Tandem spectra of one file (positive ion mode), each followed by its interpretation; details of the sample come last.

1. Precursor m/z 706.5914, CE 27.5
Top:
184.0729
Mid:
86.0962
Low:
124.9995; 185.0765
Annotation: Unknown.

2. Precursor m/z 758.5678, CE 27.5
Top:
184.0730
Mid:
86.0962 [C5H12N+]
Low:
60.0809; 124.9996 [C2H6O4P+]
Annotation: Lipid: PC 34:2 (C42H80NO8P, [M+H]+).

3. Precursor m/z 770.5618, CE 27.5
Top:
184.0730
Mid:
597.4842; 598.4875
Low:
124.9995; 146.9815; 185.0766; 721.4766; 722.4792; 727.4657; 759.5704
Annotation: Not annotated.

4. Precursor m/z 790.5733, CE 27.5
Top:
184.0731
Mid:
86.0963 [C5H12N+]
Low:
124.9997 [C2H6O4P+]
Annotation: Level 3: PC O-38:7 | C46H80NO7P | [M+H]+.

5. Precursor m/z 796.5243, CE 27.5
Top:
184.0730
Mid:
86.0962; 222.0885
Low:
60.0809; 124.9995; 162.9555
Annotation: Unknown.

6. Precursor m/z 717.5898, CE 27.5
Top:
184.0730
Mid:
86.0962 [C5H12N+]; 576.5054
Low:
67.0542; 81.0698 [C6H9+]; 95.0853 [C7H11+]; 124.9996 [C2H6O4P+]; 185.0766
Annotation: SM 35:1;O2, C40H81N2O6P, [M+H]+; sphingomyelin by its class-specific fragments.

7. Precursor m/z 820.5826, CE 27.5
Top:
184.0730
Mid:
86.0962 [C5H12N+]
Low:
60.0809; 124.9996 [C2H6O4P+]
Annotation: Composition C47H83NO8P+; not identified further. Class: Glycerophospholipids. (p = 0.99).

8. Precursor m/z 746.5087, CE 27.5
Top:
184.0731
Mid:
86.0962 [C5H12N+]; 120.9659
Low:
124.9995; 164.0081 [C2H8NNaO4P+]
Annotation: Composition C41H74NNaO7P+; not identified further. Class: Glycerophospholipids. This ion alone may not settle the call. (p = 0.98).

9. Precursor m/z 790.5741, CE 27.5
Top:
184.0730
Mid:
86.0962 [C5H12N+]
Low:
124.9996 [C2H6O4P+]
Annotation: ether phosphatidylcholine; PC O-38:7; C46H80NO7P; [M+H]+.

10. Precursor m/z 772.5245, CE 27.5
Top:
184.0731
Mid:
86.0962 [C5H12N+]; 120.9659; 164.0081 [C2H8NNaO4P+]
Low:
60.0809; 67.0542; 81.0697 [C6H9+]; 124.9995
Annotation: Composition C43H76NNaO7P+; not identified further. Class: Glycerophospholipids. This ion alone may not settle the call. (p = 0.95).

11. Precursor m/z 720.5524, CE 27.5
Top:
184.0730
Mid:
86.0962 [C5H12N+]
Low:
124.9995 [C2H6O4P+]
Annotation: Fragments are those of a phosphatidylcholine. Mass fits PC 31:0, C39H78NO8P, as [M+H]+. Sum composition; the individual chains are not resolved.

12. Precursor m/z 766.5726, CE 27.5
Top:
184.0730
Mid:
86.0962 [C5H12N+]
Low:
60.0809; 67.0543; 81.0698; 91.0541; 95.0853; 124.9995 [C2H6O4P+]; 625.5172
Annotation: [M+H]+ of PC O-36:5, C44H80NO7P (rule-based lipid annotation).

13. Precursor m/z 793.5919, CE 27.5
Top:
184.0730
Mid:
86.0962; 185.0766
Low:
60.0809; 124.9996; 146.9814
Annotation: Not annotated.

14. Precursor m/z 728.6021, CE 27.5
Top:
264.2681 [C18H34N+]
Mid:
265.2715
Low:
57.0701 [C4H9+]; 71.0855; 252.2683 [C17H34N+]; 282.2787 [C18H36NO+]; 548.5381
Annotation: [M+H]+ of HexCer 18:1;O2/18:0, C42H81NO8 (rule-based lipid annotation).

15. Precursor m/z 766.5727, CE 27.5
Top:
184.0730
Mid:
86.0962 [C5H12N+]
Low:
124.9996 [C2H6O4P+]; 625.5163
Annotation: [M+H]+ of PC O-36:5, C44H80NO7P (rule-based lipid annotation).

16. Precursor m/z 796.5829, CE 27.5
Top:
184.0730
Mid:
86.0962 [C5H12N+]
Low:
60.0809; 124.9996 [C2H6O4P+]; 185.0766
Annotation: Composition C45H83NO8P+; not identified further. Class: Glycerophospholipids. (p = 0.94).

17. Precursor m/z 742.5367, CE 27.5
Top:
184.0731
Mid:
57.0701 [C4H9+]; 67.0542 [C5H7+]; 81.0697 [C6H9+]; 86.0962 [C5H12N+]; 93.0697 [C7H9+]; 95.0853 [C7H11+]; 146.9816; 313.2726 [C19H37O3+]; 601.5173 [C39H69O4+ (loss of C2H8NO4P)]
Annotation: Composition C41H77NO8P+; not identified further. Class: Glycerophospholipids. (p = 0.99).

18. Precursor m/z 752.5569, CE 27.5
Top:
57.0701 [C4H9+]; 71.0855 [C5H11+]; 85.1010 [C6H13+]
High:
57.0337 [C3H5O+]; 69.0699 [C5H9+]; 83.0854 [C6H11+]; 97.1010 [C7H13+]
Mid:
55.0545 [C4H7+]; 81.0697 [C6H9+]; 95.0853 [C7H11+]
Annotation: Composition C43H79NO7P+; not identified further. Class: Glycerophospholipids. (p = 0.92).

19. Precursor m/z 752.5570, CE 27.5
Top:
57.0701 [C4H9+]; 71.0855 [C5H11+]
High:
69.0699 [C5H9+]; 83.0853 [C6H11+]; 85.1010 [C6H13+]; 97.1010 [C7H13+]
Mid:
55.0545 [C4H7+]; 57.0337 [C3H5O+]; 95.0853 [C7H11+]; 611.5370 [C41H71O3+ (loss of C2H8NO4P)]
Annotation: Composition C43H79NO7P+; not identified further. Class: Glycerophospholipids. (p = 0.92).

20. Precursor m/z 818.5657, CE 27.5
Top:
184.0730
Mid:
86.0962 [C5H12N+]
Low:
60.0809; 124.9996
Annotation: Composition C45H82NNaO8P+; not identified further. Class: Glycerophospholipids. This ion alone may not settle the call. (p = 0.93).

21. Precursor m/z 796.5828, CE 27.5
Top:
184.0730
Mid:
86.0962 [C5H12N+]
Low:
60.0809; 124.9996 [C2H6O4P+]; 185.0766
Annotation: Composition C45H83NO8P+; not identified further. Class: Glycerophospholipids. (p = 0.94).

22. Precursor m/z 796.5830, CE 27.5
Top:
184.0730
Mid:
86.0962 [C5H12N+]
Low:
60.0809; 124.9996 [C2H6O4P+]; 185.0765
Annotation: Composition C45H83NO8P+; not identified further. Class: Glycerophospholipids. (p = 0.94).

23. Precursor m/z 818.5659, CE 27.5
Top:
184.0730
Mid:
86.0962 [C5H12N+]
Low:
124.9996
Annotation: Composition C45H82NNaO8P+; not identified further. Class: Glycerophospholipids. This ion alone may not settle the call. (p = 0.92).

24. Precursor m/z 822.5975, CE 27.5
Top:
184.0730
Mid:
86.0962 [C5H12N+]
Low:
124.9996 [C2H6O4P+]; 185.0765
Annotation: Composition C47H85NO8P+; not identified further. Class: Glycerophospholipids. (p = 0.99).

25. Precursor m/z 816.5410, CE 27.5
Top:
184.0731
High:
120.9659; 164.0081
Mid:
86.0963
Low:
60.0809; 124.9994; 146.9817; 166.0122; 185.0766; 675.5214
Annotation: No annotation.

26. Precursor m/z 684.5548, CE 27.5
Top:
337.2728 [C21H37O3+]
Mid:
67.0543 [C5H7+]; 69.0699 [C5H9+]; 81.0697 [C6H9+]; 93.0697 [C7H9+]; 95.0854 [C7H11+]; 109.1010 [C8H13+]; 121.1009 [C9H13+]; 133.1009 [C10H13+]; 363.2886 [C23H39O3+]
Annotation: Likely formula C43H70O5 ([M+NH4]+, ion C43H74NO5+). Class: Glycerolipids. (p = 0.98).

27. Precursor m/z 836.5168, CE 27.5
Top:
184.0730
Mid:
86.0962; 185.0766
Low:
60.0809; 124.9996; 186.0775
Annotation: No confident match or formula.

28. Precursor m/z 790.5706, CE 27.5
Top:
184.0730
High:
57.0701 [C4H9+]; 71.0854 [C5H11+]; 86.0962 [C5H12N+]; 146.9814 [C2H5NaO4P+]
Mid:
57.0336 [C3H5O+]; 85.1010 [C6H13+]; 120.9659
Low:
95.0852 [C7H11+]; 164.0080 [C2H8NNaO4P+]
Annotation: Composition C44H82NNaO7P+; not identified further. Class: Glycerophospholipids. (p = 0.90).

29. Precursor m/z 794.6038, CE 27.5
Top:
184.0730
Mid:
86.0962 [C5H12N+]
Low:
57.0701; 60.0809; 67.0542; 81.0697; 91.0540; 95.0853; 124.9996 [C2H6O4P+]; 653.5425
Annotation: [M+H]+ of PC O-38:5, C46H84NO7P (rule-based lipid annotation).

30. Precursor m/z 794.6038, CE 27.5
Top:
184.0731
Mid:
86.0962 [C5H12N+]
Low:
57.0701; 60.0809; 67.0542; 79.0541; 81.0698; 91.0540; 95.0854; 124.9996 [C2H6O4P+]
Annotation: Level 3: PC O-38:5 | C46H84NO7P | [M+H]+.

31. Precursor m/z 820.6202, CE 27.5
Top:
184.0731
Mid:
86.0963 [C5H12N+]
Low:
72.0807 [C4H10N+]; 124.9996 [C2H6O4P+]; 170.0575 [C4H13NO4P+]; 185.0768
Annotation: Lipid: PC O-40:6 (C48H86NO7P, [M+H]+).

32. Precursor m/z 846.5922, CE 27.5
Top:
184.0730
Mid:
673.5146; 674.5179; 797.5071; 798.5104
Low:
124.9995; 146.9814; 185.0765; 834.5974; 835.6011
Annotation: Unassigned.

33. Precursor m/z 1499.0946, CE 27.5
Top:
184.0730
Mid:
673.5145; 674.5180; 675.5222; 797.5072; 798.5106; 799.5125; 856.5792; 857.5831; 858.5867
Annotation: No confident match or formula.

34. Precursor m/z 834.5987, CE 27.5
Top:
184.0730
Mid:
86.0962 [C5H12N+]
Low:
124.9996 [C2H6O4P+]
Annotation: Fragments are those of a phosphatidylcholine. Mass fits PC 40:6, C48H84NO8P, as [M+H]+.

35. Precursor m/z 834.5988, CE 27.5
Top:
184.0731
Mid:
86.0962 [C5H12N+]
Low:
124.9996 [C2H6O4P+]
Annotation: phosphatidylcholine; PC 40:6; C48H84NO8P; [M+H]+.

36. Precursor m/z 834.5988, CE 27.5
Top:
184.0730
Mid:
86.0962 [C5H12N+]
Low:
124.9996 [C2H6O4P+]
Annotation: phosphatidylcholine; PC 40:6; C48H84NO8P; [M+H]+. Only the total of carbons and double bonds is known.

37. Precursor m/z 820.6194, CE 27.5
Top:
184.0730
Mid:
86.0962 [C5H12N+]
Low:
124.9996 [C2H6O4P+]
Annotation: Level 3: PC O-40:6 | C48H86NO7P | [M+H]+.

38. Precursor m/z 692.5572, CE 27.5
Top:
184.0730
Mid:
86.0962 [C5H12N+]
Low:
124.9996 [C2H6O4P+]
Annotation: Lipid: PC O-30:0 (C38H78NO7P, [M+H]+).
